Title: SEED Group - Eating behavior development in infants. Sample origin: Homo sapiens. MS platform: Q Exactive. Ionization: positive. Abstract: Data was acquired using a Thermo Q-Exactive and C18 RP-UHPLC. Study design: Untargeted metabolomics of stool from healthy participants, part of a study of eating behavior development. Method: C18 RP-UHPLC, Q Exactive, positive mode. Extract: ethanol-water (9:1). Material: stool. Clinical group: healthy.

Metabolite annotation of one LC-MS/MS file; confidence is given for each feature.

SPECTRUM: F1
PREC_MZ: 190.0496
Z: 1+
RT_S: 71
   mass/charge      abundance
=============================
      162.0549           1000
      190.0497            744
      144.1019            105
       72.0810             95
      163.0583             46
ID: Ion C10H8NO3+, likely [M+H]+ of C10H7NO3; structure open. Estimated probability 0.97.
Peak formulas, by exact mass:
  162.0549: C9H8NO2+
  190.0497: precursor
Chance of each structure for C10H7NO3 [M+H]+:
  Kynurenic acid, O=C(O)c1cc(=O)c2ccccc2[nH]1: 30%
  8-hydroxy-2-quinolinecarboxylic acid, O=C(O)c1ccc2cccc(O)c2n1: 5%
  other: 65%

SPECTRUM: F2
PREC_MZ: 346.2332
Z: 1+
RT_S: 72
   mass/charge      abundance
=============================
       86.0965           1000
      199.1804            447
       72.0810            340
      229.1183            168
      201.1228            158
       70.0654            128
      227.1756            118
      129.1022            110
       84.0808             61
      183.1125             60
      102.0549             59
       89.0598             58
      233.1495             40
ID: Ion C16H32N3O5+, likely [M+H]+ of C16H31N3O5; structure open. Estimated probability 0.96.
Peak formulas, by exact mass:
  70.0654: C4H8N+
  72.0810: C4H10N+
  84.0808: C5H10N+
  86.0965: C5H12N+
  89.0598: C4H9O2+
  102.0549: C4H8NO2+
  129.1022: C6H13N2O+
  183.1125: C9H15N2O2+
  199.1804: C11H23N2O+
  201.1228: C9H17N2O3+
  227.1756: C12H23N2O2+
  229.1183: C10H17N2O4+
  233.1495: C10H21N2O4+

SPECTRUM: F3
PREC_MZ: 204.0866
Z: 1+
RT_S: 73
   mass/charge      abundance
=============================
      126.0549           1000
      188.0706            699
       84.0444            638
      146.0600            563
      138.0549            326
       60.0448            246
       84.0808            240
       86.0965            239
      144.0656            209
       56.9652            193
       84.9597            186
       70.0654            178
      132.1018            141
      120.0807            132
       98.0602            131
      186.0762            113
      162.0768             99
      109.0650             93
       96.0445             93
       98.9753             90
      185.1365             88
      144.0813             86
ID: Composition C8H14NO5+; not identified further. Estimated probability 0.99.
Peak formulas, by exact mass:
  60.0448: C2H6NO+
  70.0654: C4H8N+
  84.0444: C4H6NO+
  84.0808: C5H10N+
  86.0965: C5H12N+
  96.0445: C5H6NO+
  98.0602: C5H8NO+
  109.0650: C7H9O+
  126.0549: C6H8NO2+
  132.1018: C6H14NO2+
  138.0549: C7H8NO2+
  144.0656: C6H10NO3+
  162.0768: C6H12NO4+
  186.0762: C8H12NO4+

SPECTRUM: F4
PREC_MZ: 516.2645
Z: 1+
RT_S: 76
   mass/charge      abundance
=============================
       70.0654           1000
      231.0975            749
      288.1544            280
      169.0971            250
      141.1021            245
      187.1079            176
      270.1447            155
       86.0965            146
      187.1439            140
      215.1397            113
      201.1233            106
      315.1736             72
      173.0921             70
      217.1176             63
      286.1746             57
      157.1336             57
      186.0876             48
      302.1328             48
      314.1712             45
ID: Ion C22H38N5O9+, likely [M+H]+ of C22H37N5O9; structure open. Estimated probability 0.95.
Peak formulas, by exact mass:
  70.0654: C4H8N+
  86.0965: C5H12N+
  141.1021: C7H13N2O+
  157.1336: C8H17N2O+
  169.0971: C8H13N2O2+
  173.0921: C7H13N2O3+
  186.0876: C7H12N3O3+
  187.1079: C8H15N2O3+
  187.1439: C9H19N2O2+
  201.1233: C9H17N2O3+
  215.1397: C10H19N2O3+
  217.1176: C9H17N2O4+
  231.0975: C9H15N2O5+
  270.1447: C12H20N3O4+
  286.1746: C13H24N3O4+
  288.1544: C12H22N3O5+
  314.1712: C14H24N3O5+
Chance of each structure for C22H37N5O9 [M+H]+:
  CC(C)CC(NC(=O)C(N)CC(=O)O)C(=O)N1CCCC1C(=O)NC(C)C(=O)NC(C(=O)O)C(C)O (in silico): 6%
  CCC(C)C(NC(=O)C(N)CC(=O)O)C(=O)N1CCCC1C(=O)NC(C)C(=O)NC(C(=O)O)C(C)O (in silico): 5%
  other: 89%

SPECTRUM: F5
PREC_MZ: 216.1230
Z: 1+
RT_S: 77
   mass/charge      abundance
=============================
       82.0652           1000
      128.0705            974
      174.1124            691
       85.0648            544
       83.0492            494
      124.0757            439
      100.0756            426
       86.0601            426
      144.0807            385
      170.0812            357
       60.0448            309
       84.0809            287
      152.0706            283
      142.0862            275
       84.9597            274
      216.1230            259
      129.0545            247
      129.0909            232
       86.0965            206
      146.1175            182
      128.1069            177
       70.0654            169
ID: Ion C10H18NO4+, likely [M+H]+ of C10H17NO4; structure open. Class: Carboxylic acids and derivatives. Estimated probability 0.75.
Peak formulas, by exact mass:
  60.0448: C2H6NO+
  70.0654: C4H8N+
  82.0652: C5H8N+
  83.0492: C5H7O+
  84.0809: C5H10N+
  85.0648: C5H9O+
  86.0601: C4H8NO+
  86.0965: C5H12N+
  100.0756: C5H10NO+
  124.0757: C7H10NO+
  128.0705: C6H10NO2+
  128.1069: C7H14NO+
  129.0545: C6H9O3+
  129.0909: C7H13O2+
  142.0862: C7H12NO2+
  144.0807: C10H10N+
  146.1175: C7H16NO2+
  152.0706: C8H10NO2+
  170.0812: C8H12NO3+
  174.1124: C8H16NO3+
  216.1230: precursor

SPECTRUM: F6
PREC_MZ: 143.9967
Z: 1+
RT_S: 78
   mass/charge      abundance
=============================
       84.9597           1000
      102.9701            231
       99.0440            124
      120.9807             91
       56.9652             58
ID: No annotation.

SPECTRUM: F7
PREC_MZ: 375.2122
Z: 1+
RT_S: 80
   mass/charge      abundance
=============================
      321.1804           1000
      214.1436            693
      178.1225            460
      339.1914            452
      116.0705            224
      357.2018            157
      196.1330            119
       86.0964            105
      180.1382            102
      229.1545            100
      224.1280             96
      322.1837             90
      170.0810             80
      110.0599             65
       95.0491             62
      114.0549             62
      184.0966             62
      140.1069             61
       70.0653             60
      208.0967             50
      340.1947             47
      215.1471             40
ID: Ion C17H31N2O7+, likely [M+H]+ of C17H30N2O7; structure open. Estimated probability 0.96.
Peak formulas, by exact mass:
  70.0653: C4H8N+
  86.0964: C5H12N+
  95.0491: C6H7O+
  110.0599: C6H8NO+
  114.0549: C5H8NO2+
  116.0705: C5H10NO2+
  140.1069: C8H14NO+
  170.0810: C8H12NO3+
  178.1225: C11H16NO+
  180.1382: C11H18NO+
  184.0966: C9H14NO3+
  196.1330: C11H18NO2+
  214.1436: C11H20NO3+
  224.1280: C12H18NO3+
  229.1545: C11H21N2O3+
  321.1804: C17H25N2O4+
  339.1914: C17H27N2O5+
  357.2018: C17H29N2O6+

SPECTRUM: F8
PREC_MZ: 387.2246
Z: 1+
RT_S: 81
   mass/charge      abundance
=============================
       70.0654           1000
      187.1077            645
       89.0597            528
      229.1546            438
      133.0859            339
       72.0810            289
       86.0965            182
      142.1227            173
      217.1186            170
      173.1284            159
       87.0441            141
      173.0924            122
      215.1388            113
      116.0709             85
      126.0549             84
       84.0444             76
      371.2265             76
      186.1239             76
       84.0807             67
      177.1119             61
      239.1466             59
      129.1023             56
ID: Ion C17H31N4O6+, likely [M+H]+ of C17H30N4O6; structure open. Estimated probability 0.95.
Peak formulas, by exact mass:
  70.0654: C4H8N+
  72.0810: C4H10N+
  84.0444: C4H6NO+
  84.0807: C5H10N+
  86.0965: C5H12N+
  87.0441: C4H7O2+
  89.0597: C4H9O2+
  116.0709: C5H10NO2+
  126.0549: C6H8NO2+
  129.1023: C6H13N2O+
  142.1227: C8H16NO+
  173.0924: C7H13N2O3+
  173.1284: C8H17N2O2+
  177.1119: C8H17O4+
  186.1239: C8H16N3O2+
  187.1077: C8H15N2O3+
  215.1388: C10H19N2O3+
  217.1186: C9H17N2O4+
  229.1546: C11H21N2O3+

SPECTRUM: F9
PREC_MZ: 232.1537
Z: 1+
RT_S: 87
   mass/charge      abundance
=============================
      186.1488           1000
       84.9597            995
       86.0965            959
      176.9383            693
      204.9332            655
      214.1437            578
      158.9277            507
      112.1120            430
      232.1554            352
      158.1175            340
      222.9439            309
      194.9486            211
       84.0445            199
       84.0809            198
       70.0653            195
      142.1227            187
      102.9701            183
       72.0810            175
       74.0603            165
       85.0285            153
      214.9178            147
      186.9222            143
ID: Composition C11H22NO4+; not identified further. Estimated probability 0.96.
Peak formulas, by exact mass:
  70.0653: C4H8N+
  72.0810: C4H10N+
  74.0603: C3H8NO+
  84.0445: C4H6NO+
  84.0809: C5H10N+
  85.0285: C4H5O2+
  86.0965: C5H12N+
  112.1120: C7H14N+
  142.1227: C8H16NO+
  158.1175: C8H16NO2+
  186.1488: C10H20NO2+
  214.1437: C11H20NO3+
  232.1554: precursor

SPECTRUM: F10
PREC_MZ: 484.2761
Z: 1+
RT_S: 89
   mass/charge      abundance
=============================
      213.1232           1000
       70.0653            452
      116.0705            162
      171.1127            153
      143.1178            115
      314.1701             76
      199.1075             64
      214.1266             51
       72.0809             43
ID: Ion C22H38N5O7+, likely [M+H]+ of C22H37N5O7; structure open. Estimated probability 1.00.
Peak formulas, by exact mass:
  70.0653: C4H8N+
  72.0809: C4H10N+
  116.0705: C5H10NO2+
  143.1178: C7H15N2O+
  171.1127: C8H15N2O2+
  199.1075: C9H15N2O3+
  213.1232: C10H17N2O3+
  314.1701: C14H24N3O5+
Chance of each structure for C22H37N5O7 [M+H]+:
  CC(N)C(=O)NC(C(=O)NC(C(=O)N1CCCC1C(=O)N1CCCC1C(=O)O)C(C)O)C(C)C (in silico): 16%
  other: 84%

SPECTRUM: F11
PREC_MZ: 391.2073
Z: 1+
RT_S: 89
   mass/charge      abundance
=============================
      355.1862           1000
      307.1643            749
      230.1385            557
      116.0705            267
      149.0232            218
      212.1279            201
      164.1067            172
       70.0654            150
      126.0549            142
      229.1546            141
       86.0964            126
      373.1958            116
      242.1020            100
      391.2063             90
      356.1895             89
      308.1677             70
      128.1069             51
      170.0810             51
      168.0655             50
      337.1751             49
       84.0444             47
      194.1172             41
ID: Ion C17H31N2O8+, likely [M+H]+ of C17H30N2O8; structure open. Estimated probability 0.97.
Peak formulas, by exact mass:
  70.0654: C4H8N+
  84.0444: C4H6NO+
  86.0964: C5H12N+
  116.0705: C5H10NO2+
  126.0549: C6H8NO2+
  128.1069: C7H14NO+
  149.0232: C8H5O3+
  164.1067: C10H14NO+
  168.0655: C8H10NO3+
  170.0810: C8H12NO3+
  194.1172: C11H16NO2+
  212.1279: C11H18NO3+
  229.1546: C11H21N2O3+
  230.1385: C11H20NO4+
  242.1020: C11H16NO5+
  307.1643: C16H23N2O4+
  337.1751: C17H25N2O5+
  355.1862: C17H27N2O6+
  373.1958: C17H29N2O7+
  391.2063: precursor
Chance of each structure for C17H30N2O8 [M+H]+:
  CC(C)CC(NCC(=O)C(O)C(O)C(O)CO)C(=O)N1CCCC1C(=O)O (in silico): 15%
  other: 85%

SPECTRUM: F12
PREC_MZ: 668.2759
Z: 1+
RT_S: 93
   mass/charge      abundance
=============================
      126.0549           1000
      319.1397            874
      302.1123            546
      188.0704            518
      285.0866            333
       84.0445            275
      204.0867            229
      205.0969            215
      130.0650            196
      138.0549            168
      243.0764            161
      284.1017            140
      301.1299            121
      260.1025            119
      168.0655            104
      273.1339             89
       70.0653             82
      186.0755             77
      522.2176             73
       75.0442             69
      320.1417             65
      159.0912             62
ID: Ion C29H42N5O13+, likely [M+H]+ of C29H41N5O13; structure open. Estimated probability 0.92.
Peak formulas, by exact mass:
  70.0653: C4H8N+
  75.0442: C3H7O2+
  84.0445: C4H6NO+
  126.0549: C6H8NO2+
  130.0650: C9H8N+
  138.0549: C7H8NO2+
  159.0912: C10H11N2+
  168.0655: C8H10NO3+
  186.0755: C8H12NO4+
  188.0704: C11H10NO2+
  204.0867: C8H14NO5+
  205.0969: C11H13N2O2+
  243.0764: C13H11N2O3+
  260.1025: C13H14N3O3+
  284.1017: C15H14N3O3+
  285.0866: C15H13N2O4+
  301.1299: C15H17N4O3+
  302.1123: C15H16N3O4+

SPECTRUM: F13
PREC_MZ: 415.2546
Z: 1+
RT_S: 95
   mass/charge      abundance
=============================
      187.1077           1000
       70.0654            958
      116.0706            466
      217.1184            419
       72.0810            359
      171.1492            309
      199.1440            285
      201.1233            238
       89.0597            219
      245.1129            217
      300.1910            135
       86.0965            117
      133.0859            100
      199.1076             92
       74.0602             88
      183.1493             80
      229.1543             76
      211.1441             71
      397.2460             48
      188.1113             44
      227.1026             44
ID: Ion C19H35N4O6+, likely [M+H]+ of C19H34N4O6; structure open. Estimated probability 0.99.
Peak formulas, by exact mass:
  70.0654: C4H8N+
  72.0810: C4H10N+
  74.0602: C3H8NO+
  86.0965: C5H12N+
  89.0597: C4H9O2+
  116.0706: C5H10NO2+
  171.1492: C9H19N2O+
  183.1493: C10H19N2O+
  187.1077: C8H15N2O3+
  199.1076: C9H15N2O3+
  199.1440: C10H19N2O2+
  201.1233: C9H17N2O3+
  211.1441: C11H19N2O2+
  217.1184: C9H17N2O4+
  227.1026: C10H15N2O4+
  229.1543: C11H21N2O3+
  245.1129: C10H17N2O5+
  300.1910: C14H26N3O4+
  397.2460: C19H33N4O5+

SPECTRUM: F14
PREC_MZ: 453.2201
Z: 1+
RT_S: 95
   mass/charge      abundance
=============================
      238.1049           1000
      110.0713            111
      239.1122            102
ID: Unassigned.

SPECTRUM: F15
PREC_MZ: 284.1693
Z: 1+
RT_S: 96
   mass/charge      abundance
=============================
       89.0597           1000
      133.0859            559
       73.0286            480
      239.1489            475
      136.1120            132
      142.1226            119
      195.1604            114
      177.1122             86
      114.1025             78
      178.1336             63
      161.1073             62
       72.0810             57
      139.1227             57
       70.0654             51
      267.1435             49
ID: Ion C11H26NO7+, likely [M+NH4]+ of C11H22O7; structure open. Class: Carboxylic acids and derivatives. Estimated probability 0.90.
Peak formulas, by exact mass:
  73.0286: C3H5O2+
  89.0597: C4H9O2+
  177.1122: C8H17O4+
  239.1489: C10H23O6+
  267.1435: C11H23O7+
Chance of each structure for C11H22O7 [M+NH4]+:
  O=COCCOCCOCCOCCOCCO (in silico): 21%
  other: 79%

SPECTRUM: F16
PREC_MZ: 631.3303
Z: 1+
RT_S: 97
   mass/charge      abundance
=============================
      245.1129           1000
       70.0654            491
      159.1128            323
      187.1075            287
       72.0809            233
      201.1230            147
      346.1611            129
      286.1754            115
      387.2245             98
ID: Ion C27H47N6O11+, likely [M+H]+ of C27H46N6O11; structure open. Estimated probability 0.99.
Peak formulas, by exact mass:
  70.0654: C4H8N+
  72.0809: C4H10N+
  159.1128: C7H15N2O2+
  187.1075: C8H15N2O3+
  201.1230: C9H17N2O3+
  245.1129: C10H17N2O5+
  286.1754: C13H24N3O4+
  346.1611: C14H24N3O7+
  387.2245: C17H31N4O6+

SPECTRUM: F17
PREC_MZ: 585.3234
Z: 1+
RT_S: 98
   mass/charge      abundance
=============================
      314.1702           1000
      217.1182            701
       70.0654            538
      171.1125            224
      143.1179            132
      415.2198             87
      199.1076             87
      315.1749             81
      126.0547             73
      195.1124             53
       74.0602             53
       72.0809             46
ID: Ion C26H45N6O9+, likely [M+H]+ of C26H44N6O9; structure open. Class: Polypeptides. Estimated probability 0.99.
Peak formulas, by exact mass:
  70.0654: C4H8N+
  72.0809: C4H10N+
  74.0602: C3H8NO+
  126.0547: C6H8NO2+
  143.1179: C7H15N2O+
  171.1125: C8H15N2O2+
  195.1124: C10H15N2O2+
  199.1076: C9H15N2O3+
  217.1182: C9H17N2O4+
  314.1702: C14H24N3O5+

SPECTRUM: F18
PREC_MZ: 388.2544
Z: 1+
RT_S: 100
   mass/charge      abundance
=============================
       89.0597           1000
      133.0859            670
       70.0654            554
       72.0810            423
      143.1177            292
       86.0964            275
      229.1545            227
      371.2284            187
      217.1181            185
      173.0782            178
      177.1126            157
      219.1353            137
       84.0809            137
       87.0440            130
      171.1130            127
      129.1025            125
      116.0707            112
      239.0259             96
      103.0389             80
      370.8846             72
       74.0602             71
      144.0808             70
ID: Composition C16H38NO9+; not identified further. Estimated probability 0.99.
Peak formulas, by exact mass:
  87.0440: C4H7O2+
  89.0597: C4H9O2+
  103.0389: C4H7O3+
  177.1126: C8H17O4+
  371.2284: C16H35O9+

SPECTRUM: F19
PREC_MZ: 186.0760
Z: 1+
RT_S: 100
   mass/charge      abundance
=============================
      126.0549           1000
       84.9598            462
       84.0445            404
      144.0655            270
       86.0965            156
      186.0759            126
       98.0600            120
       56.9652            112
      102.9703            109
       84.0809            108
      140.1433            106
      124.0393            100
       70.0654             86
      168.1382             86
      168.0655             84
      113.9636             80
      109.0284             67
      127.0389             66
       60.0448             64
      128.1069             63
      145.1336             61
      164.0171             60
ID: Composition C8H12NO4+; not identified further. Estimated probability 1.00.
Peak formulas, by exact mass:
  60.0448: C2H6NO+
  70.0654: C4H8N+
  84.0445: C4H6NO+
  84.0809: C5H10N+
  86.0965: C5H12N+
  98.0600: C5H8NO+
  109.0284: C6H5O2+
  124.0393: C6H6NO2+
  126.0549: C6H8NO2+
  127.0389: C6H7O3+
  144.0655: C6H10NO3+
  168.0655: C8H10NO3+
  186.0759: precursor
Chance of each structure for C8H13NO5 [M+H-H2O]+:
  CC(=O)NC1C2OCC(O2)C(O)C1O: 16%
  other: 84%

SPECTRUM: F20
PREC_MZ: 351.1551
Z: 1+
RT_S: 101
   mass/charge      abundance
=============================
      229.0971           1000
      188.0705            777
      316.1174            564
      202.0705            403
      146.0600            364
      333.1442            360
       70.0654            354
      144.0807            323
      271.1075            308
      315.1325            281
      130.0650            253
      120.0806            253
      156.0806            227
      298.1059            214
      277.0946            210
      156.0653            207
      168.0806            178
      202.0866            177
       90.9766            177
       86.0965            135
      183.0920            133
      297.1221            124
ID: Ion C17H23N2O6+, likely [M+H]+ of C17H22N2O6; structure open. Estimated probability 0.99.
Peak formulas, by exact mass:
  70.0654: C4H8N+
  86.0965: C5H12N+
  120.0806: C8H10N+
  130.0650: C9H8N+
  144.0807: C10H10N+
  146.0600: C9H8NO+
  156.0653: C7H10NO3+
  156.0806: C11H10N+
  168.0806: C12H10N+
  183.0920: C12H11N2+
  188.0705: C11H10NO2+
  202.0705: C8H12NO5+
  202.0866: C12H12NO2+
  229.0971: C13H13N2O2+
  271.1075: C15H15N2O3+
  277.0946: C14H15NO5+•
  297.1221: C17H17N2O3+
  298.1059: C17H16NO4+
  315.1325: C17H19N2O4+
  316.1174: C17H18NO5+
  333.1442: C17H21N2O5+

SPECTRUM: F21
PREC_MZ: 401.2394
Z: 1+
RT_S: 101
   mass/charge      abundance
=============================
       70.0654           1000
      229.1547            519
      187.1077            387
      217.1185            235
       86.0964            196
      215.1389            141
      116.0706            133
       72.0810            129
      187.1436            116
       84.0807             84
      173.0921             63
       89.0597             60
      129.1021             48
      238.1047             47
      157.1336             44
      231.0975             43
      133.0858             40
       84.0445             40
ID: Ion C18H33N4O6+, likely [M+H]+ of C18H32N4O6; structure open. Estimated probability 0.96.
Peak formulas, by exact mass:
  70.0654: C4H8N+
  72.0810: C4H10N+
  84.0445: C4H6NO+
  84.0807: C5H10N+
  86.0964: C5H12N+
  89.0597: C4H9O2+
  116.0706: C5H10NO2+
  129.1021: C6H13N2O+
  157.1336: C8H17N2O+
  173.0921: C7H13N2O3+
  187.1077: C8H15N2O3+
  187.1436: C9H19N2O2+
  215.1389: C10H19N2O3+
  217.1185: C9H17N2O4+
  229.1547: C11H21N2O3+
  231.0975: C9H15N2O5+

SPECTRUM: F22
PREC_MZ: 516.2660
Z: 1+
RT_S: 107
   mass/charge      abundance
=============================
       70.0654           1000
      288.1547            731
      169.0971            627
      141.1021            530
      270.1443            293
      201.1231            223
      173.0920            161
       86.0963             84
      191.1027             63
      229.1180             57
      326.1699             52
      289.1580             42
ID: Ion C22H38N5O9+, likely [M+H]+ of C22H37N5O9; structure open. Estimated probability 1.00.
Peak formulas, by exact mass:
  70.0654: C4H8N+
  86.0963: C5H12N+
  141.1021: C7H13N2O+
  169.0971: C8H13N2O2+
  173.0920: C7H13N2O3+
  191.1027: C7H15N2O4+
  201.1231: C9H17N2O3+
  229.1180: C10H17N2O4+
  270.1443: C12H20N3O4+
  288.1547: C12H22N3O5+
  326.1699: C15H24N3O5+
Chance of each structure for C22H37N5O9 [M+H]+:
  CC(C)CC(NC(=O)C(N)CC(=O)O)C(=O)N1CCCC1C(=O)NC(C)C(=O)NC(C(=O)O)C(C)O (in silico): 6%
  CCC(C)C(NC(=O)C(N)CC(=O)O)C(=O)N1CCCC1C(=O)NC(C)C(=O)NC(C(=O)O)C(C)O (in silico): 5%
  other: 89%

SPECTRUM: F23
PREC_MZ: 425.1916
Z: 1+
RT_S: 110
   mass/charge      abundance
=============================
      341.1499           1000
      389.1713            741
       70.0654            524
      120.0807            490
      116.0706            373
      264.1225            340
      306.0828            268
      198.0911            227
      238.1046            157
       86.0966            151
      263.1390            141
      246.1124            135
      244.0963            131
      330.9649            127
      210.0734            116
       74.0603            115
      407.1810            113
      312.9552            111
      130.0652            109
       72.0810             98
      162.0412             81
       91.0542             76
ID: Ion C20H29N2O8+, likely [M+H]+ of C20H28N2O8; structure open. Estimated probability 0.92.
Peak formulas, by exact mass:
  70.0654: C4H8N+
  72.0810: C4H10N+
  74.0603: C3H8NO+
  86.0966: C5H12N+
  91.0542: C7H7+
  116.0706: C5H10NO2+
  120.0807: C8H10N+
  130.0652: C9H8N+
  198.0911: C13H12NO+
  244.0963: C14H14NO3+
  246.1124: C14H16NO3+
  263.1390: C14H19N2O3+
  264.1225: C14H18NO4+
  341.1499: C19H21N2O4+
  389.1713: C20H25N2O6+
  407.1810: C20H27N2O7+
Chance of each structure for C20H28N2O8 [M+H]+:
  O=C(CNC(Cc1ccccc1)C(=O)N1CCCC1C(=O)O)C(O)C(O)C(O)CO (in silico): 13%
  O=C(O)C1CCCN1C(=O)C(Cc1ccccc1)NCC1(O)OC(CO)C(O)C1O (in silico): 4%
  other: 83%

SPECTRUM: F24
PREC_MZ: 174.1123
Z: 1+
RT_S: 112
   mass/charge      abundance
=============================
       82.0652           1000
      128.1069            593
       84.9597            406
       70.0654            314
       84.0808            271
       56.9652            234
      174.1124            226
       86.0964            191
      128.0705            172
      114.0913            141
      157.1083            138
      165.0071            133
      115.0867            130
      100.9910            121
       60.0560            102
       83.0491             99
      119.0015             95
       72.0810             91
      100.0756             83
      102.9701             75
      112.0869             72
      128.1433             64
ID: Ion C8H16NO3+, likely [M+H]+ of C8H15NO3; structure open. Estimated probability 0.96.
Peak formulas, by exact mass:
  70.0654: C4H8N+
  72.0810: C4H10N+
  82.0652: C5H8N+
  83.0491: C5H7O+
  84.0808: C5H10N+
  86.0964: C5H12N+
  100.0756: C5H10NO+
  114.0913: C6H12NO+
  128.0705: C6H10NO2+
  128.1069: C7H14NO+
  174.1124: precursor

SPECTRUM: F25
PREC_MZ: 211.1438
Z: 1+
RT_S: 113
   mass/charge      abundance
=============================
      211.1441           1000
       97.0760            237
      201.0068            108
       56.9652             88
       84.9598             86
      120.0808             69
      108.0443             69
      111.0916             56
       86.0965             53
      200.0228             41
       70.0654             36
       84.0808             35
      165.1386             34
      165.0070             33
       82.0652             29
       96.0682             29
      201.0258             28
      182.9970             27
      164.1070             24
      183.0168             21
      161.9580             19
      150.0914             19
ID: Composition C11H19N2O2+; not identified further. Estimated probability 1.00.
Peak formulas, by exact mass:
  70.0654: C4H8N+
  82.0652: C5H8N+
  84.0808: C5H10N+
  86.0965: C5H12N+
  97.0760: C5H9N2+
  108.0443: C6H6NO+
  111.0916: C6H11N2+
  120.0808: C8H10N+
  150.0914: C9H12NO+
  164.1070: C10H14NO+
  165.1386: C10H17N2+
  211.1441: precursor
